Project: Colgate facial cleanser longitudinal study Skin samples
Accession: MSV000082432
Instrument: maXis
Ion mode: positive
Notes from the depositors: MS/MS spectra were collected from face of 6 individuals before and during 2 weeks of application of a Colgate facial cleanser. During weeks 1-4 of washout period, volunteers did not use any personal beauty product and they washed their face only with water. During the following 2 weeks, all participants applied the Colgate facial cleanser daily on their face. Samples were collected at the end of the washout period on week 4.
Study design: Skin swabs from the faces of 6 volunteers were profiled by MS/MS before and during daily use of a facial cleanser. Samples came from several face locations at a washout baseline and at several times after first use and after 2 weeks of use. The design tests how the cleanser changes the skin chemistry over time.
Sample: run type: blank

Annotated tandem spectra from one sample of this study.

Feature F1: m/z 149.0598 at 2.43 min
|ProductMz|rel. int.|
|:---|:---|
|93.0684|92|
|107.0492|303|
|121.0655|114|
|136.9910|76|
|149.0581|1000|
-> Ion formula C9H9O2+; adduct and structure open. Possibly formed in the source.
Peak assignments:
  93.0684: C7H9+ (C2O2 lost)
  107.0492: C7H7O+ (C2H2O lost)
  121.0655: C8H9O+ (CO lost)
  149.0581: precursor

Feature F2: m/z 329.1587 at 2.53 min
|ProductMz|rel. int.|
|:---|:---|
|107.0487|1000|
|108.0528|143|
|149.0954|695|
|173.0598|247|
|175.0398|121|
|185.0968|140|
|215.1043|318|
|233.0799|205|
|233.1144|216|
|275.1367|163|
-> Ion formula C16H25O7+; adduct and structure open. Possibly formed in the source.
Peak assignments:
  107.0487: C7H7O+
  149.0954: C10H13O+
  173.0598: C11H9O2+
  175.0398: C10H7O3+
  185.0968: C13H13O+
  233.0799: C13H13O4+ (C3H12O3 lost)

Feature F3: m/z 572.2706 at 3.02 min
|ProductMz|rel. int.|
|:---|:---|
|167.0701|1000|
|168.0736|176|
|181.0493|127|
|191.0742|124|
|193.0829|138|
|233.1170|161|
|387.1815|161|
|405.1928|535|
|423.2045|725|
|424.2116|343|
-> Ion formula C27H42NO12+; adduct and structure open.
Peak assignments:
  167.0701: C9H11O3+
  181.0493: C9H9O4+
  233.1170: C14H17O3+
  424.2116: C25H30NO5+

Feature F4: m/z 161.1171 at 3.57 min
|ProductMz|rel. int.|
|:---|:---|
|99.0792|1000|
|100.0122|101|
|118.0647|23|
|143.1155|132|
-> Likely formula C8H16O3 ([M+H]+, ion C8H17O3+).
Peak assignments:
  99.0792: C6H11O+ (C2H6O2 lost)

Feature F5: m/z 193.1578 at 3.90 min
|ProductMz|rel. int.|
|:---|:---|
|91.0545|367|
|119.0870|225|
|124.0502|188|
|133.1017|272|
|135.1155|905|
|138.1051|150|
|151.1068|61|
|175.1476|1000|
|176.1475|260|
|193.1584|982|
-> Ion formula C13H21O+; adduct and structure open.
Peak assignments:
  91.0545: C7H7+
  133.1017: C10H13+ (C3H8O lost)
  135.1155: C10H15+ (C3H6O lost)
  175.1476: C13H19+ (H2O lost)
  193.1584: precursor
Possible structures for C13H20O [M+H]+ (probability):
  Ionone, CC(=O)C=CC1C(C)=CCCC1(C)C, p=0.44
  1-(3-methyl-6-prop-1-en-2-ylcyclohex-2-en-1-yl)propan-2-one, C=C(C)C1CCC(C)=CC1CC(C)=O, p=0.05
  not listed, p=0.51

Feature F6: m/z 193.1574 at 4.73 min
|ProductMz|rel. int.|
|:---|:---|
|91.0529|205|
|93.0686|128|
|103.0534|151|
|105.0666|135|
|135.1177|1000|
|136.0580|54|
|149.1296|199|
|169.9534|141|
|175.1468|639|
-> Ion formula C13H21O+; adduct and structure open.
Peak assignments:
  91.0529: C7H7+
  93.0686: C7H9+
  103.0534: C8H7+ (C5H14O lost)
  135.1177: C10H15+ (C3H6O lost)
  175.1468: C13H19+ (H2O lost)

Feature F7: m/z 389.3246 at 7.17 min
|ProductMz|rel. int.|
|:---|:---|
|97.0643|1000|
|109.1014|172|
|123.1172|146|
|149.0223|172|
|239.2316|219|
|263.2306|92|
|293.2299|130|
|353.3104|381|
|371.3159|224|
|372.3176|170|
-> Ion formula C22H45O5+; adduct and structure open.
Peak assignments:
  97.0643: C6H9O+
  109.1014: C8H13+
  123.1172: C9H15+
  293.2299: C15H33O5+ (C7H12 lost)
  371.3159: C22H43O4+ (H2O lost)

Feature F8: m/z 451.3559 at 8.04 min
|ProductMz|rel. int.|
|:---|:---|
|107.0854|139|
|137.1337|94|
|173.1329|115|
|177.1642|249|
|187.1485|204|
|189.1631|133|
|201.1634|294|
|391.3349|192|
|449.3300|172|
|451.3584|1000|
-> Ion formula C31H47O2+; adduct and structure open.
Peak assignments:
  107.0854: C8H11+
  173.1329: C13H17+
  177.1642: C13H21+
  187.1485: C14H19+
  189.1631: C14H21+
  201.1634: C15H21+
  391.3349: C29H43+ (C2H4O2 lost)
  451.3584: precursor

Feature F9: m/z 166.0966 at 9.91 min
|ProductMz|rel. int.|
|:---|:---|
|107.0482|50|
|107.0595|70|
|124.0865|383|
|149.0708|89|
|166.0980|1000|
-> Likely formula C8H11N3O ([M+H]+, ion C8H12N3O+).
Peak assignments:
  107.0482: C7H7O+ (CH5N3 lost)
  107.0595: C6H7N2+ (C2H5NO lost)
  124.0865: C6H10N3+ (C2H2O lost)
  149.0708: C8H9N2O+ (NH3 lost)
  166.0980: precursor
Possible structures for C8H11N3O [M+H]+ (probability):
  CC(=O)Nc1nc(N)ccc1C (in silico), p=0.10
  CC(=O)Nc1ccc(C)c(N)n1 (in silico), p=0.04
  CC(=O)Nc1cc(C)cc(N)n1 (in silico), p=0.04
  not listed, p=0.82
